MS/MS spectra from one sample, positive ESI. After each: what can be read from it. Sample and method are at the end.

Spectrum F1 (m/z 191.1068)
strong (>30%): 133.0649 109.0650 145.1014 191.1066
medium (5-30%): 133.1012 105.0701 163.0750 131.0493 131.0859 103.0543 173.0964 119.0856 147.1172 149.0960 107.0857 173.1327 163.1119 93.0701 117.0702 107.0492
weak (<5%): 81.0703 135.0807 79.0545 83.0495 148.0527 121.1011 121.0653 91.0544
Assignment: Composition C12H15O2+; not identified further. It comes off at 184 s.
Annotated peaks: 79.0545 C6H7+; 81.0703 C6H9+; 83.0495 C5H7O+; 93.0701 C7H9+ (loss of C5H6O2); 103.0543 C8H7+ (loss of C4H8O2); 105.0701 C8H9+ (loss of C4H6O2); 107.0492 C7H7O+ (loss of C5H8O); 107.0857 C8H11+ (loss of C4H4O2); 109.0650 C7H9O+ (loss of C5H6O); 117.0702 C9H9+ (loss of C3H6O2); 119.0856 C9H11+ (loss of C3H4O2); 131.0493 C9H7O+ (loss of C3H8O); 131.0859 C10H11+ (loss of C2H4O2); 133.0649 C9H9O+ (loss of C3H6O); 133.1012 C10H13+ (loss of C2H2O2); 135.0807 C9H11O+ (loss of C3H4O); 145.1014 C11H13+ (loss of CH2O2); 147.1172 C11H15+ (loss of CO2); 149.0960 C10H13O+ (loss of C2H2O); 163.0750 C10H11O2+ (loss of C2H4); 163.1119 C11H15O+ (loss of CO); 173.0964 C12H13O+ (loss of H2O); 191.1066 C12H15O2+ precursor

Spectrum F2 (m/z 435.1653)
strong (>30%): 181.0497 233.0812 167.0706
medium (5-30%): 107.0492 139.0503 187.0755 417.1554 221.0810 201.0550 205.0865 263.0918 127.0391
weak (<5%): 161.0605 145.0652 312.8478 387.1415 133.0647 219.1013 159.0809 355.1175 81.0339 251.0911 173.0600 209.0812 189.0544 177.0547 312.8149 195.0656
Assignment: C22H27O9+; most likely C22H26O9 as [M+H]+. No structure assigned. Class: Furanoid lignans. It comes off at 187 s.
Possible structures for C22H26O9 [M+H]+ (probability): Ciwujiatone, COc1cc(C(=O)C2COC(c3cc(OC)c(O)c(OC)c3)C2CO)cc(OC)c1O (0.49); something else (0.51)
Annotated peaks: 107.0492 C7H7O+; 127.0391 C6H7O3+; 133.0647 C9H9O+; 145.0652 C10H9O+; 161.0605 C10H9O2+; 167.0706 C9H11O3+; 181.0497 C9H9O4+; 187.0755 C12H11O2+; 201.0550 C12H9O3+; 205.0865 C12H13O3+; 221.0810 C12H13O4+; 233.0812 C13H13O4+; 263.0918 C14H15O5+; 417.1554 C22H25O8+ (loss of H2O)

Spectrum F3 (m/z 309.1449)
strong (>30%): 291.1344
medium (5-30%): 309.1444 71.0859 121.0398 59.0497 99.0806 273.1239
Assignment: C15H21N2O5+; most likely C15H20N2O5 as [M+H]+. No structure assigned. It comes off at 184 s.
Annotated peaks: 59.0497 C3H7O+; 71.0859 C5H11+; 99.0806 C6H11O+; 121.0398 C6H5N2O+; 273.1239 C15H17N2O3+ (loss of 2 H2O); 291.1344 C15H19N2O4+ (loss of H2O); 309.1444 C15H21N2O5+ precursor

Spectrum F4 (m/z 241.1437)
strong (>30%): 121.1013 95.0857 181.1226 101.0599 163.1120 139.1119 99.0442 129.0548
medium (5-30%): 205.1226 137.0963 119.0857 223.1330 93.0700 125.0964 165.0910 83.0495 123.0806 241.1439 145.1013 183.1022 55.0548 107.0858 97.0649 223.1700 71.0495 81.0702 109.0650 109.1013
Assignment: Composition C13H21O4+; not identified further. It comes off at 187 s.
Annotated peaks: 55.0548 C4H7+; 71.0495 C4H7O+; 81.0702 C6H9+; 83.0495 C5H7O+; 93.0700 C7H9+; 95.0857 C7H11+; 97.0649 C6H9O+; 99.0442 C5H7O2+; 101.0599 C5H9O2+; 107.0858 C8H11+; 109.0650 C7H9O+; 109.1013 C8H13+; 119.0857 C9H11+; 121.1013 C9H13+; 123.0806 C8H11O+; 125.0964 C8H13O+; 129.0548 C6H9O3+; 137.0963 C9H13O+; 139.1119 C9H15O+; 145.1013 C11H13+ (loss of C2H8O4); 163.1120 C11H15O+ (loss of C2H6O3); 165.0910 C10H13O2+ (loss of C3H8O2); 181.1226 C11H17O2+ (loss of C2H4O2); 183.1022 C10H15O3+ (loss of C3H6O); 205.1226 C13H17O2+ (loss of 2 H2O); 223.1330 C13H19O3+ (loss of H2O); 241.1439 C13H21O4+ precursor

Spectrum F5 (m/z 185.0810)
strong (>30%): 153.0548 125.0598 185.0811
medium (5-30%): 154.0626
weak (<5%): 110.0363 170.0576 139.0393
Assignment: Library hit: 3,4,5-Trimethoxyphenol; C9H12O4; [M+H]+; COc1cc(O)cc(OC)c1OC. Class: Benzenoids > Phenols. It comes off at 185 s.
Annotated peaks: 125.0598 C7H9O2+ (loss of C2H4O2); 139.0393 C7H7O3+ (loss of C2H6O); 153.0548 C8H9O3+ (loss of CH4O); 154.0626 C8H10O3+•; 185.0811 C9H13O4+ precursor

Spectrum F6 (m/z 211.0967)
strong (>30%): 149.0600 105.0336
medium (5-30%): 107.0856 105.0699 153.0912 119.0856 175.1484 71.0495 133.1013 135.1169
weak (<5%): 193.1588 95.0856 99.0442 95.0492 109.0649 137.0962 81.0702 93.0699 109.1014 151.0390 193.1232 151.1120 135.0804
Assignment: Composition C11H15O4+; not identified further. Class: Benzene and substituted derivatives. It comes off at 188 s.
Annotated peaks: 71.0495 C4H7O+; 95.0856 C7H11+; 99.0442 C5H7O2+; 105.0336 C7H5O+; 105.0699 C8H9+; 107.0856 C8H11+; 119.0856 C9H11+ (loss of C2H4O4); 133.1013 C10H13+ (loss of CH2O4); 149.0600 C9H9O2+ (loss of C2H6O2); 153.0912 C9H13O2+ (loss of C2H2O2)

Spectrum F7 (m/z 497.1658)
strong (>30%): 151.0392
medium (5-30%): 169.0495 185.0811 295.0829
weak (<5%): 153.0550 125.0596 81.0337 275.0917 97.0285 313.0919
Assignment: Composition C23H29O12+; not identified further. Class: Tannins. It comes off at 189 s.
Annotated peaks: 151.0392 C8H7O3+; 153.0550 C8H9O3+; 169.0495 C8H9O4+; 185.0811 C9H13O4+

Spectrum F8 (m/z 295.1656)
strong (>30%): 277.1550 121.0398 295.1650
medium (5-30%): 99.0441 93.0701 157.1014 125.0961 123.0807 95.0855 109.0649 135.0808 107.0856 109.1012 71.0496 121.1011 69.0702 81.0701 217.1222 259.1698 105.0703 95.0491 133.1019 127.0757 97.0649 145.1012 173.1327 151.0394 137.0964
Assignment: C15H23N2O4+; most likely C15H22N2O4 as [M+H]+. No structure assigned. It comes off at 183 s.
Annotated peaks: 69.0702 C5H9+; 71.0496 C4H7O+; 81.0701 C6H9+; 93.0701 C7H9+; 95.0491 C6H7O+; 95.0855 C7H11+; 97.0649 C6H9O+; 99.0441 C5H7O2+; 105.0703 C8H9+; 107.0856 C8H11+; 109.0649 C7H9O+; 109.1012 C8H13+; 121.0398 C6H5N2O+; 121.1011 C9H13+; 123.0807 C8H11O+; 125.0961 C8H13O+; 127.0757 C7H11O2+; 133.1019 C10H13+; 135.0808 C9H11O+; 137.0964 C9H13O+; 145.1012 C11H13+; 151.0394 C8H7O3+; 157.1014 C12H13+; 173.1327 C13H17+; 217.1222 C14H17O2+ (loss of CH6N2O2); 277.1550 C15H21N2O3+ (loss of H2O); 295.1650 C15H23N2O4+ precursor

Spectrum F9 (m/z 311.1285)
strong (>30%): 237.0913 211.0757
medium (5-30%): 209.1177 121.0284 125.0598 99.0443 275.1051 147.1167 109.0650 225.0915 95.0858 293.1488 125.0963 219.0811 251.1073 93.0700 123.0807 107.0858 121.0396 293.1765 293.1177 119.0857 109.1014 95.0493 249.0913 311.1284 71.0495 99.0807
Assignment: Composition C19H19O4+; not identified further. It comes off at 179 s.
Annotated peaks: 71.0495 C4H7O+; 93.0700 C7H9+; 95.0493 C6H7O+; 95.0858 C7H11+; 99.0443 C5H7O2+; 99.0807 C6H11O+; 107.0858 C8H11+; 109.0650 C7H9O+; 109.1014 C8H13+; 119.0857 C9H11+; 121.0284 C7H5O2+; 123.0807 C8H11O+; 125.0598 C7H9O2+; 125.0963 C8H13O+; 147.1167 C11H15+; 211.0757 C14H11O2+; 219.0811 C16H11O+ (loss of C3H8O3); 225.0915 C15H13O2+ (loss of C4H6O2); 237.0913 C16H13O2+ (loss of C3H6O2); 249.0913 C17H13O2+ (loss of C2H6O2); 251.1073 C17H15O2+ (loss of C2H4O2); 293.1177 C19H17O3+ (loss of H2O); 311.1284 C19H19O4+ precursor

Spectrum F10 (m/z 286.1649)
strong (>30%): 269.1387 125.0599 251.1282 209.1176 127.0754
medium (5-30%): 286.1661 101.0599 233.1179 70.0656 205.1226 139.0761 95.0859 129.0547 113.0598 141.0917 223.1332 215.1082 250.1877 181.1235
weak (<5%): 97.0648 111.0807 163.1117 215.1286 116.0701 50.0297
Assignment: Composition C14H24NO5+; not identified further. It comes off at 182 s.
Annotated peaks: 95.0859 C7H11+; 97.0648 C6H9O+; 101.0599 C5H9O2+; 111.0807 C7H11O+; 113.0598 C6H9O2+; 125.0599 C7H9O2+; 127.0754 C7H11O2+; 129.0547 C6H9O3+; 139.0761 C8H11O2+; 141.0917 C8H13O2+; 163.1117 C11H15O+; 181.1235 C11H17O2+; 205.1226 C13H17O2+ (loss of CH7NO3); 209.1176 C12H17O3+ (loss of C2H7NO2); 215.1286 C11H19O4+ (loss of C3H5NO); 223.1332 C13H19O3+ (loss of CH5NO2); 233.1179 C14H17O3+ (loss of 2 H2O + NH3); 251.1282 C14H19O4+ (loss of H2O + NH3); 269.1387 C14H21O5+ (loss of NH3); 286.1661 C14H24NO5+ precursor

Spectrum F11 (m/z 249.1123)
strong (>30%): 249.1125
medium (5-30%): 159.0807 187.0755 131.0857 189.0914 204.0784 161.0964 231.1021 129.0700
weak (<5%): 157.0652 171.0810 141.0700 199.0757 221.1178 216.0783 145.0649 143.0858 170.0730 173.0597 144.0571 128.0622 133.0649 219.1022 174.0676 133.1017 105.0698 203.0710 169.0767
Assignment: Composition C14H17O4+; not identified further. It comes off at 187 s.
Annotated peaks: 105.0698 C8H9+; 129.0700 C10H9+; 131.0857 C10H11+; 133.0649 C9H9O+; 133.1017 C10H13+; 141.0700 C11H9+; 143.0858 C11H11+; 145.0649 C10H9O+; 157.0652 C11H9O+ (loss of C3H8O3); 159.0807 C11H11O+ (loss of C3H6O3); 161.0964 C11H13O+ (loss of C3H4O3); 170.0730 C12H10O+•; 171.0810 C12H11O+ (loss of C2H6O3); 173.0597 C11H9O2+ (loss of C3H8O2); 187.0755 C12H11O2+ (loss of C2H6O2); 189.0914 C12H13O2+ (loss of C2H4O2); 199.0757 C13H11O2+ (loss of CH6O2); 203.0710 C12H11O3+ (loss of C2H6O); 204.0784 C12H12O3+•; 216.0783 C13H12O3+•; 219.1022 C13H15O3+ (loss of CH2O); 221.1178 C13H17O3+ (loss of CO); 231.1021 C14H15O3+ (loss of H2O); 249.1125 C14H17O4+ precursor

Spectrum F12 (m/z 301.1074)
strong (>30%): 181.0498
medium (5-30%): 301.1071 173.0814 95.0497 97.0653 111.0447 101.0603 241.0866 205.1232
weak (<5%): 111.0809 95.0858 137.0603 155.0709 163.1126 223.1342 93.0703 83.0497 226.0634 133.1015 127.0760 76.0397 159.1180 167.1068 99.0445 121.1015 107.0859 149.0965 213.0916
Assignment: Composition C17H17O5+; not identified further. It comes off at 185 s.
Annotated peaks: 95.0497 C6H7O+; 95.0858 C7H11+; 97.0653 C6H9O+; 101.0603 C5H9O2+; 111.0447 C6H7O2+; 111.0809 C7H11O+; 137.0603 C8H9O2+; 155.0709 C8H11O3+; 181.0498 C9H9O4+; 241.0866 C15H13O3+ (loss of C2H4O2); 301.1071 C17H17O5+ precursor

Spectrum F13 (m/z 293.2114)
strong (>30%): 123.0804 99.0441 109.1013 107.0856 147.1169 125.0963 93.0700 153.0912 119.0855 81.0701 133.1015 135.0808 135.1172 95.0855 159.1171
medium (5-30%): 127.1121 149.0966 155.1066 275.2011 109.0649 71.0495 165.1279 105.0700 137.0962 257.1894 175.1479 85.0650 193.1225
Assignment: Composition C18H29O3+; not identified further. It comes off at 190 s.
Annotated peaks: 71.0495 C4H7O+; 81.0701 C6H9+; 85.0650 C5H9O+; 93.0700 C7H9+; 95.0855 C7H11+; 99.0441 C5H7O2+; 105.0700 C8H9+; 107.0856 C8H11+; 109.0649 C7H9O+; 109.1013 C8H13+; 119.0855 C9H11+; 123.0804 C8H11O+; 125.0963 C8H13O+; 127.1121 C8H15O+; 133.1015 C10H13+; 135.0808 C9H11O+; 135.1172 C10H15+; 137.0962 C9H13O+; 147.1169 C11H15+; 149.0966 C10H13O+; 153.0912 C9H13O2+; 155.1066 C9H15O2+; 159.1171 C12H15+; 165.1279 C11H17O+; 175.1479 C13H19+; 193.1225 C12H17O2+; 257.1894 C18H25O+ (loss of 2 H2O); 275.2011 C18H27O2+ (loss of H2O)

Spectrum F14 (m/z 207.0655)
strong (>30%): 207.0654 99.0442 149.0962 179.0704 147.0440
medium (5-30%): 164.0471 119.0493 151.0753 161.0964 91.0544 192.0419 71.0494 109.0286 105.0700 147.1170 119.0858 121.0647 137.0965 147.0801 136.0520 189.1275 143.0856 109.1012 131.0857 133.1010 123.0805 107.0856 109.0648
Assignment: Composition C11H11O4+; not identified further. It comes off at 189 s.
Annotated peaks: 71.0494 C4H7O+; 91.0544 C7H7+; 99.0442 C5H7O2+; 105.0700 C8H9+; 107.0856 C8H11+ (loss of C3O4); 109.0286 C6H5O2+ (loss of C5H6O2); 109.0648 C7H9O+ (loss of C4H2O3); 119.0493 C8H7O+ (loss of C3H4O3); 119.0858 C9H11+ (loss of C2O4); 121.0647 C8H9O+ (loss of C3H2O3); 123.0805 C8H11O+ (loss of C3O3); 136.0520 C8H8O2+•; 147.0440 C9H7O2+ (loss of C2H4O2); 151.0753 C9H11O2+ (loss of C2O2); 164.0471 C9H8O3+•; 179.0704 C10H11O3+ (loss of CO); 192.0419 C10H8O4+•; 207.0654 C11H11O4+ precursor

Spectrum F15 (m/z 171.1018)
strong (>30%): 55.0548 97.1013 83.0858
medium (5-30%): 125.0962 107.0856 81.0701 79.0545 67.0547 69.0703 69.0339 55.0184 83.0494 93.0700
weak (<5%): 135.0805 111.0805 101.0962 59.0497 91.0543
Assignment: Composition C9H15O3+; not identified further. Class: Lactones. It comes off at 179 s.
Annotated peaks: 55.0184 C3H3O+; 55.0548 C4H7+; 67.0547 C5H7+; 69.0339 C4H5O+; 69.0703 C5H9+; 79.0545 C6H7+ (loss of C3H8O3); 81.0701 C6H9+ (loss of C3H6O3); 83.0494 C5H7O+ (loss of C4H8O2); 83.0858 C6H11+ (loss of C3H4O3); 93.0700 C7H9+ (loss of C2H6O3); 97.1013 C7H13+ (loss of C2H2O3); 107.0856 C8H11+ (loss of CH2O2 + H2O); 125.0962 C8H13O+ (loss of CH2O2)

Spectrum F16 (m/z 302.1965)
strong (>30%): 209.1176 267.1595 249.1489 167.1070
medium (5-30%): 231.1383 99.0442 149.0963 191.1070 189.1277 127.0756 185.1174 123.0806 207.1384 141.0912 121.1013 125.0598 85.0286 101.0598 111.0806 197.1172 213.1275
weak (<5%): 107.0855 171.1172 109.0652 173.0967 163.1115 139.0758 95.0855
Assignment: Composition C15H28NO5+; not identified further. It comes off at 178 s.
Annotated peaks: 85.0286 C4H5O2+; 99.0442 C5H7O2+; 101.0598 C5H9O2+; 107.0855 C8H11+; 111.0806 C7H11O+; 121.1013 C9H13+; 123.0806 C8H11O+; 125.0598 C7H9O2+; 127.0756 C7H11O2+; 141.0912 C8H13O2+; 149.0963 C10H13O+; 167.1070 C10H15O2+; 171.1172 C13H15+; 185.1174 C10H17O3+; 189.1277 C13H17O+; 191.1070 C12H15O2+; 197.1172 C11H17O3+; 207.1384 C13H19O2+ (loss of C2H9NO3); 209.1176 C12H17O3+ (loss of C3H11NO2); 213.1275 C15H17O+ (loss of H11NO4); 231.1383 C15H19O2+ (loss of H9NO3); 249.1489 C15H21O3+ (loss of 2 H2O + NH3); 267.1595 C15H23O4+ (loss of H2O + NH3)

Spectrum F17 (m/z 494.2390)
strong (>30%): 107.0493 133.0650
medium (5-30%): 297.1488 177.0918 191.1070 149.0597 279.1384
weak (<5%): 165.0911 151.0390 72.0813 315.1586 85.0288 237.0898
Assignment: C25H32O9, seen as [M+NH4]+. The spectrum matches 1,7-bis(4-hydroxyphenyl)-5-[(2R,3R,4S,5S,6R)-3,4,5-trihydroxy-6-(hydroxymethyl)oxan-2-yl]oxyheptan-3-one, O=C(CCc1ccc(O)cc1)CC(CCc1ccc(O)cc1)OC1OC(CO)C(O)C(O)C1O (MSI level 2). A positional isomer or stereoisomer could give the same spectrum. (Phenylpropanoids and polyketides / Diarylheptanoids). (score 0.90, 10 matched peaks). It comes off at 185 s.
Annotated peaks: 85.0288 C4H5O2+; 107.0493 C7H7O+; 133.0650 C9H9O+; 149.0597 C9H9O2+; 165.0911 C10H13O2+; 177.0918 C11H13O2+; 191.1070 C12H15O2+; 297.1488 C19H21O3+; 315.1586 C19H23O4+

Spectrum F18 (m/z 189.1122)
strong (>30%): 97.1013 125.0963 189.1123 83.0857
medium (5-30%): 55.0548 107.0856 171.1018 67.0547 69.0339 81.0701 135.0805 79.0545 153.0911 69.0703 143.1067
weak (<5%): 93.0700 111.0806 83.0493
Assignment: [M+H]+, C9H16O4, O=C(O)CCCCCCCC(=O)O, Azelaic acid [level 2] Shorthand FA 9:1;O2. Class: Fatty Acyls. It comes off at 180 s.
Annotated peaks: 55.0548 C4H7+; 67.0547 C5H7+; 69.0339 C4H5O+; 69.0703 C5H9+; 79.0545 C6H7+; 81.0701 C6H9+; 83.0493 C5H7O+; 83.0857 C6H11+; 93.0700 C7H9+ (loss of C2H8O4); 97.1013 C7H13+ (loss of C2H4O4); 107.0856 C8H11+ (loss of CH6O4); 111.0806 C7H11O+ (loss of C2H6O3); 125.0963 C8H13O+ (loss of CH2O2 + H2O); 135.0805 C9H11O+ (loss of 3 H2O); 143.1067 C8H15O2+ (loss of CH2O2); 153.0911 C9H13O2+ (loss of 2 H2O); 171.1018 C9H15O3+ (loss of H2O); 189.1123 C9H17O4+ precursor

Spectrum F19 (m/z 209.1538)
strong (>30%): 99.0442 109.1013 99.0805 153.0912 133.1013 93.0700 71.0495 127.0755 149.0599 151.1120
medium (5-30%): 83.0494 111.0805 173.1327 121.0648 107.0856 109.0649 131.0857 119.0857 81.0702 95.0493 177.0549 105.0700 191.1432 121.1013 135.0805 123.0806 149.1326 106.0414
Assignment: Composition C13H21O2+; not identified further. May be an in-source fragment. It comes off at 190 s.
Annotated peaks: 71.0495 C4H7O+; 81.0702 C6H9+; 83.0494 C5H7O+; 93.0700 C7H9+; 95.0493 C6H7O+; 99.0442 C5H7O2+; 99.0805 C6H11O+; 105.0700 C8H9+; 106.0414 C7H6O+•; 107.0856 C8H11+; 109.0649 C7H9O+; 109.1013 C8H13+; 111.0805 C7H11O+ (loss of C6H10O); 119.0857 C9H11+ (loss of C4H10O2); 121.0648 C8H9O+ (loss of C5H12O); 121.1013 C9H13+ (loss of C4H8O2); 123.0806 C8H11O+ (loss of C5H10O); 127.0755 C7H11O2+ (loss of C6H10); 131.0857 C10H11+ (loss of C3H10O2); 133.1013 C10H13+ (loss of C3H8O2); 135.0805 C9H11O+ (loss of C4H10O); 149.1326 C11H17+ (loss of C2H4O2); 151.1120 C10H15O+ (loss of C3H6O); 153.0912 C9H13O2+ (loss of C4H8); 173.1327 C13H17+ (loss of 2 H2O); 191.1432 C13H19O+ (loss of H2O)

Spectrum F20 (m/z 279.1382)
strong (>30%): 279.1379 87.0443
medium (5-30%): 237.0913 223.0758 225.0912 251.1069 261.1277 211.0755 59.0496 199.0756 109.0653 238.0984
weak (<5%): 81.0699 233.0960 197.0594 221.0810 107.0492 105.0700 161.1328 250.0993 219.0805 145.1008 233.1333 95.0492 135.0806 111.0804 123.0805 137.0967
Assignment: Composition C19H19O2+; not identified further. It comes off at 188 s.
Annotated peaks: 59.0496 C3H7O+; 81.0699 C6H9+; 87.0443 C4H7O2+; 95.0492 C6H7O+; 105.0700 C8H9+; 107.0492 C7H7O+; 109.0653 C7H9O+; 111.0804 C7H11O+; 123.0805 C8H11O+; 135.0806 C9H11O+; 137.0967 C9H13O+; 145.1008 C11H13+; 197.0594 C13H9O2+ (loss of C6H10); 199.0756 C13H11O2+ (loss of C6H8); 211.0755 C14H11O2+ (loss of C5H8); 219.0805 C16H11O+ (loss of C3H8O); 223.0758 C15H11O2+ (loss of C4H8); 225.0912 C15H13O2+ (loss of C4H6); 233.0960 C17H13O+ (loss of C2H6O); 233.1333 C18H17+ (loss of CH2O2); 237.0913 C16H13O2+ (loss of C3H6); 238.0984 C16H14O2+•; 251.1069 C17H15O2+ (loss of C2H4); 261.1277 C19H17O+ (loss of H2O); 279.1379 C19H19O2+ precursor

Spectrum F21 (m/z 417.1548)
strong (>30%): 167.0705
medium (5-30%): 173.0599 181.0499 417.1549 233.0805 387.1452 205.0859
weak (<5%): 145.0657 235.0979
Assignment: Composition C22H25O8+; not identified further. Class: Furanoid lignans. It comes off at 182 s.
Possible structures for C22H26O9 [M+H-H2O]+ (probability): Ciwujiatone, COc1cc(C(=O)C2COC(c3cc(OC)c(O)c(OC)c3)C2CO)cc(OC)c1O (0.34); something else (0.66)
Annotated peaks: 167.0705 C9H11O3+; 173.0599 C11H9O2+; 181.0499 C9H9O4+; 205.0859 C12H13O3+; 233.0805 C13H13O4+; 387.1452 C21H23O7+ (loss of CH2O); 417.1549 C22H25O8+ precursor

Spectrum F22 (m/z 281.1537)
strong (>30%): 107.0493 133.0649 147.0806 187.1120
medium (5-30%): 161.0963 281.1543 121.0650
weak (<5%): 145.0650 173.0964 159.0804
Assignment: Composition C19H21O2+; not identified further. It comes off at 181 s.
Annotated peaks: 107.0493 C7H7O+; 121.0650 C8H9O+; 133.0649 C9H9O+; 145.0650 C10H9O+; 147.0806 C10H11O+; 161.0963 C11H13O+; 187.1120 C13H15O+ (loss of C6H6O); 281.1543 C19H21O2+ precursor

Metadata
Organism or sample type: Homo sapiens
Acquired on: Q Exactive
Study design: Skin swabs from palms, back of hand and forehead were compared between people working in a pharmacy and people in a controlled environment. The study looks at possible drug contamination on skin.
Material: skin swab
Dataset: Pharm vs Control Skin study
